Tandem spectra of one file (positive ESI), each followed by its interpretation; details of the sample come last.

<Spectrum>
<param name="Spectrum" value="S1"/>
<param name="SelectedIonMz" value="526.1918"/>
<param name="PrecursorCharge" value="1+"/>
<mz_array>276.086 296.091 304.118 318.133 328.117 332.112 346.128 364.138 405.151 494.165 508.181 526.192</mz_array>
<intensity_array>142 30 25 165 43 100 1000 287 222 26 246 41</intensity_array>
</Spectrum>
Likely formula C24H31NO12 ([M+H]+, ion C24H32NO12+). (p = 0.95). It comes off at 5.0 min.
Ranked candidates for C24H31NO12 [M+H]+: C=CC1C(OC2OC(CO)C(O)C(O)C2O)OC=C(C(=O)OC)C1C=CC1=CC(C(=O)O)=CN(CO)C1 (in silico), p=16% | none of these, p=84%
Peak assignments: 526.192 precursor | 508.181 C24H30NO11+ (H2O lost) | 364.138 C18H22NO7+ | 346.128 C18H20NO6+ | 332.112 C17H18NO6+ | 328.117 C18H18NO5+ | 318.133 C17H20NO5+ | 276.086 C14H14NO5+

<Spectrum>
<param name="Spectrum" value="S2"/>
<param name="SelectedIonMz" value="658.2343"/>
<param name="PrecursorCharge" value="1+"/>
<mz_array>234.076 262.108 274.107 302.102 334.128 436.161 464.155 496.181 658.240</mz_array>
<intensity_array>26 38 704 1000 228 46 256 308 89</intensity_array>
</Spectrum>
Composition C29H40NO16+; not identified further. Class: Prenol lipids. (p = 0.98). It comes off at 4.7 min.
Peak assignments: 658.240 precursor | 496.181 C23H30NO11+ | 464.155 C22H26NO10+ | 436.161 C21H26NO9+ | 334.128 C17H20NO6+ | 302.102 C16H16NO5+ | 274.107 C15H16NO4+

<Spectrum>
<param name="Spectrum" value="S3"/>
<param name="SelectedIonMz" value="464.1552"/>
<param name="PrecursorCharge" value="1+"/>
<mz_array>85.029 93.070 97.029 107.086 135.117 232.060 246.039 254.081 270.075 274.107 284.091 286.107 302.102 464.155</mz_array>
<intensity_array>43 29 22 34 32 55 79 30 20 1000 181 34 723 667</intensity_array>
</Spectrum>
Ion formula probably C22H26NO10+. (p = 0.68). It comes off at 5.3 min.
Peak assignments: 464.155 precursor | 302.102 C16H16NO5+ | 284.091 C16H14NO4+ | 274.107 C15H16NO4+ | 246.039 C12H8NO5+ | 232.060 C12H10NO4+ | 85.029 C4H5O2+

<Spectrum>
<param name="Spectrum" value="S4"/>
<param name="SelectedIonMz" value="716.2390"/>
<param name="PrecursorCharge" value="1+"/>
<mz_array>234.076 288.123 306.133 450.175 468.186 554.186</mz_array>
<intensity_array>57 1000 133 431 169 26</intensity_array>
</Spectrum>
Precursor ion composition C31H42NO18+; no structure assigned. It comes off at 4.6 min.
Peak assignments: 468.186 C22H30NO10+ | 450.175 C22H28NO9+ | 306.133 C16H20NO5+ | 288.123 C16H18NO4+ | 234.076 C12H12NO4+

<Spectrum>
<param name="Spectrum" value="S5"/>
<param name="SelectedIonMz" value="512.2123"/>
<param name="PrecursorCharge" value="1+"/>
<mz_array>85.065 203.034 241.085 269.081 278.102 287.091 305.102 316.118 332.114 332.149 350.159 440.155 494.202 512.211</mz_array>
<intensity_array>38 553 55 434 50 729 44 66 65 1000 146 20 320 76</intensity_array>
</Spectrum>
Ion formula probably C24H34NO11+. (p = 0.90). It comes off at 4.7 min.
Peak assignments: 512.211 precursor | 494.202 C24H32NO10+ (H2O lost) | 350.159 C18H24NO6+ | 332.149 C18H22NO5+ | 332.114 C17H18NO6+ | 316.118 C17H18NO5+ | 305.102 C16H17O6+ | 287.091 C16H15O5+ | 278.102 C14H16NO5+ | 269.081 C16H13O4+ | 241.085 C15H13O3+ | 203.034 C11H7O4+

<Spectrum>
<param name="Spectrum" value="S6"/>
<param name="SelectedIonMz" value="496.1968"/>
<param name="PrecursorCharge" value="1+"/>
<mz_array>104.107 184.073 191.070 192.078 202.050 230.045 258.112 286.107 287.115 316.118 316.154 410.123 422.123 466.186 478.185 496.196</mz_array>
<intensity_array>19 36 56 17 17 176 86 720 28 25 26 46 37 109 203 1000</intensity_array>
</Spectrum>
Ion formula probably C27H30NO8+. (p = 0.51). It comes off at 5.4 min.
Peak assignments: 496.196 precursor | 478.185 C27H28NO7+ (H2O lost) | 466.186 C26H28NO7+ (CH2O lost) | 422.123 C23H20NO7+ (C4H10O lost) | 410.123 C22H20NO7+ (C5H10O lost) | 286.107 C16H16NO4+ | 258.112 C15H16NO3+ | 230.045 C12H8NO4+ | 191.070 C11H11O3+

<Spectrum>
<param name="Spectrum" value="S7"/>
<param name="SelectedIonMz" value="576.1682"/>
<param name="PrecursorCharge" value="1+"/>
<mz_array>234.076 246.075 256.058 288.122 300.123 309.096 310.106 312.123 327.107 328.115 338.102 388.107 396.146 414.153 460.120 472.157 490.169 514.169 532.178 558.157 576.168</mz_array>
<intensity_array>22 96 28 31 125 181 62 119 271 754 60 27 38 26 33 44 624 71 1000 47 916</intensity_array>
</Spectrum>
Likely formula C25H31NO13 ([M+Na]+, ion C25H31NNaO13+). (p = 0.95). It comes off at 5.3 min.
Peak assignments: 576.168 precursor | 558.157 C25H29NNaO12+ (H2O lost) | 532.178 C24H31NNaO11+ (CO2 lost) | 514.169 C24H29NNaO10+ (CH2O3 lost) | 490.169 C22H29NNaO10+ (C3H2O3 lost) | 472.157 C22H27NNaO9+ | 338.102 C19H16NO5+ | 328.115 C16H19NNaO5+ | 327.107 C15H19O8+ | 312.123 C18H18NO4+ | 310.106 C16H17NNaO4+ | 309.096 C15H17O7+ | 300.123 C17H18NO4+

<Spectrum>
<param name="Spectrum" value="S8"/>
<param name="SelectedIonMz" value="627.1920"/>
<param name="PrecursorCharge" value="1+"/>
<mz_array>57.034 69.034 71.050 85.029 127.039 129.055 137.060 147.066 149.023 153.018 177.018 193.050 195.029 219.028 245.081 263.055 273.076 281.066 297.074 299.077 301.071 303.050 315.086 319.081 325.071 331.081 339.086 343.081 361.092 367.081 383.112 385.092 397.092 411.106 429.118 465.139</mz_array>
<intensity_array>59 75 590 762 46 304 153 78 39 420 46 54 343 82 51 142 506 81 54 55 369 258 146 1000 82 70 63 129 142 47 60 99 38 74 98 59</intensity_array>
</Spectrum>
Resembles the [M+H]+ spectrum of Naringenin-7-O-rutinoside (CC1OC(OCC2OC(Oc3cc(O)c4c(c3)OC(c3ccc(O)cc3)CC4=O)C(O)C(O)C2O)C(O)C(O)C1O, m/z 581.1865); the precursor differs by +CH2O2. Likely C28H34O16, observed as [M+H]+. The scaffold is a hypothesis. It comes off at 3.9 min.
Peak assignments: 465.139 C22H25O11+ | 429.118 C22H21O9+ | 385.092 C20H17O8+ | 383.112 C21H19O7+ | 361.092 C18H17O8+ | 343.081 C18H15O7+ | 339.086 C19H15O6+ | 331.081 C17H15O7+ | 319.081 C16H15O7+ | 315.086 C17H15O6+ | 281.066 C13H13O7+ | 273.076 C15H13O5+ | 263.055 C13H11O6+ | 219.028 C11H7O5+ | 195.029 C9H7O5+ | 193.050 C10H9O4+ | 177.018 C9H5O4+ | 153.018 C7H5O4+ | 147.066 C6H11O4+ | 137.060 C8H9O2+ | 129.055 C6H9O3+ | 127.039 C6H7O3+ | 85.029 C4H5O2+ | 71.050 C4H7O+ | 69.034 C4H5O+ | 57.034 C3H5O+

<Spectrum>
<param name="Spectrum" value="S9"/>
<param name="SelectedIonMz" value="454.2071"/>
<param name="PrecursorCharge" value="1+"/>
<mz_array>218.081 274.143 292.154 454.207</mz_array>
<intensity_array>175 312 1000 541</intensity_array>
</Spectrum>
Ion formula probably C22H32NO9+. (p = 0.57). It comes off at 4.8 min.
Peak assignments: 454.207 precursor | 292.154 C16H22NO4+ | 274.143 C16H20NO3+ | 218.081 C12H12NO3+

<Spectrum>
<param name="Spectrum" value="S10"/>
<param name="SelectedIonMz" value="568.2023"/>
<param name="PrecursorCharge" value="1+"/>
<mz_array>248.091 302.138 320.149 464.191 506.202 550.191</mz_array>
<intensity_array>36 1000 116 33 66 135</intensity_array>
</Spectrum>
Ion formula probably C26H34NO13+. (p = 0.84). It comes off at 5.2 min.
Peak assignments: 550.191 C26H32NO12+ (H2O lost) | 506.202 C25H32NO10+ (CH2O3 lost) | 320.149 C17H22NO5+ | 302.138 C17H20NO4+

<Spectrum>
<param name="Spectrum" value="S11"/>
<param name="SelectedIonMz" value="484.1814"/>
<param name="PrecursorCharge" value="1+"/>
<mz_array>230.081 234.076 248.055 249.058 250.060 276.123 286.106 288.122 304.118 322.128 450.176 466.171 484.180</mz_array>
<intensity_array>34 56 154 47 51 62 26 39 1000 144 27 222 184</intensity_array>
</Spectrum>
Composition C22H30NO11+; not identified further. Possibly formed in the source. (p = 0.99). It comes off at 4.3 min.
Peak assignments: 484.180 precursor | 466.171 C22H28NO10+ (H2O lost) | 322.128 C16H20NO6+ | 304.118 C16H18NO5+ | 276.123 C15H18NO4+ | 248.055 C12H10NO5+ | 234.076 C12H12NO4+

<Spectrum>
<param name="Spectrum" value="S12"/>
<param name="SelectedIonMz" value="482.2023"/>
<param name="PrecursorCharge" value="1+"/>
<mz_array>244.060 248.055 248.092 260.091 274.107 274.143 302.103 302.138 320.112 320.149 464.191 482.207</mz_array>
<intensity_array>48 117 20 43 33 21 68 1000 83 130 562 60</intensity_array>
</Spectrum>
Composition C23H32NO10+; not identified further. (p = 1.00). It comes off at 4.6 min.
Peak assignments: 482.207 precursor | 464.191 C23H30NO9+ (H2O lost) | 320.149 C17H22NO5+ | 320.112 C16H18NO6+ | 302.138 C17H20NO4+ | 302.103 C16H16NO5+ | 260.091 C14H14NO4+ | 248.055 C12H10NO5+ | 244.060 C13H10NO4+

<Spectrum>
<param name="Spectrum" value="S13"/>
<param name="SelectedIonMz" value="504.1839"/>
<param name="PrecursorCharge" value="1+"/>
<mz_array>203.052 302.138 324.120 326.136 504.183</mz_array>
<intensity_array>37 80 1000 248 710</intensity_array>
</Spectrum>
Likely formula C23H31NO10 ([M+Na]+, ion C23H31NNaO10+). (p = 0.97). It comes off at 5.3 min.
Peak assignments: 504.183 precursor | 326.136 C17H21NNaO4+ | 324.120 C17H19NNaO4+ | 302.138 C17H20NO4+

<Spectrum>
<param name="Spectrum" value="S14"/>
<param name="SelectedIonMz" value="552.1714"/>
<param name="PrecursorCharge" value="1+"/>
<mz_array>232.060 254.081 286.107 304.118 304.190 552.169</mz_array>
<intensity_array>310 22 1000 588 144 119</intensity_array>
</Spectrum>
Ion formula probably C25H30NO13+. (p = 0.79). It comes off at 4.8 min.
Peak assignments: 552.169 precursor | 304.190 C18H26NO3+ | 304.118 C16H18NO5+ | 286.107 C16H16NO4+ | 232.060 C12H10NO4+

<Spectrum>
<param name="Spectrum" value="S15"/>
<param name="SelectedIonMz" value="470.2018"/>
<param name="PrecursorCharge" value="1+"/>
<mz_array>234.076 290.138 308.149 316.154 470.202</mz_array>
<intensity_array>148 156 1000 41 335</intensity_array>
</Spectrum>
Likely formula C22H31NO10 ([M+H]+, ion C22H32NO10+). (p = 0.95). It comes off at 5.0 min.
Peak assignments: 470.202 precursor | 316.154 C18H22NO4+ | 308.149 C16H22NO5+ | 290.138 C16H20NO4+ | 234.076 C12H12NO4+

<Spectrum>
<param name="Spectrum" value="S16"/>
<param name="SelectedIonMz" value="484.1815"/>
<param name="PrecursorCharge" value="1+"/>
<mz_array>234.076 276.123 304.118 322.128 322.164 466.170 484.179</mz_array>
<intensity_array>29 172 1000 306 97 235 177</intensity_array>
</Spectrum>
Likely formula C22H29NO11 ([M+H]+, ion C22H30NO11+). (p = 0.97). It comes off at 4.9 min.
Peak assignments: 484.179 precursor | 466.170 C22H28NO10+ (H2O lost) | 322.164 C17H24NO5+ | 322.128 C16H20NO6+ | 304.118 C16H18NO5+ | 276.123 C15H18NO4+

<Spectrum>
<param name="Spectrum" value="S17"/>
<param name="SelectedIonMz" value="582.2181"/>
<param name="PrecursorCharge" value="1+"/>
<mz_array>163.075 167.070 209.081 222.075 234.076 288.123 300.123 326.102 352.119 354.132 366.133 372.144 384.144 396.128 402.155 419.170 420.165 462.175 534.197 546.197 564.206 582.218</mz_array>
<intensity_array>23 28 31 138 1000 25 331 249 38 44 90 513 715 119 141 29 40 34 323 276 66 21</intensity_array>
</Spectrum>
Likely formula C27H35NO13 ([M+H]+, ion C27H36NO13+). (p = 0.93). It comes off at 4.5 min.
Peak assignments: 582.218 precursor | 564.206 C27H34NO12+ (H2O lost) | 546.197 C27H32NO11+ (2 H2O lost) | 534.197 C26H32NO11+ (CH4O2 lost) | 420.165 C21H26NO8+ | 402.155 C21H24NO7+ | 396.128 C18H22NO9+ | 384.144 C21H22NO6+ | 372.144 C20H22NO6+ | 354.132 C20H20NO5+ | 326.102 C18H16NO5+ | 300.123 C17H18NO4+ | 234.076 C12H12NO4+ | 222.075 C11H12NO4+

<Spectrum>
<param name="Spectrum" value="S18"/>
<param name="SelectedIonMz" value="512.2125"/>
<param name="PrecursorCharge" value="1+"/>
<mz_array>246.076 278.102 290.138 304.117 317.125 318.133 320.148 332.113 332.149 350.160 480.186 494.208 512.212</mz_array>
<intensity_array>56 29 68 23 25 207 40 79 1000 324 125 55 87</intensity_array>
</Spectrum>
Likely formula C24H33NO11 ([M+H]+, ion C24H34NO11+). (p = 0.93). It comes off at 5.1 min.
Peak assignments: 512.212 precursor | 480.186 C23H30NO10+ (CH4O lost) | 350.160 C18H24NO6+ | 332.149 C18H22NO5+ | 332.113 C17H18NO6+ | 318.133 C17H20NO5+ | 290.138 C16H20NO4+ | 246.076 C13H12NO4+

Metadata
Species: Ptelea trifoliata
Mass spectrometer: Orbitrap Fusion
This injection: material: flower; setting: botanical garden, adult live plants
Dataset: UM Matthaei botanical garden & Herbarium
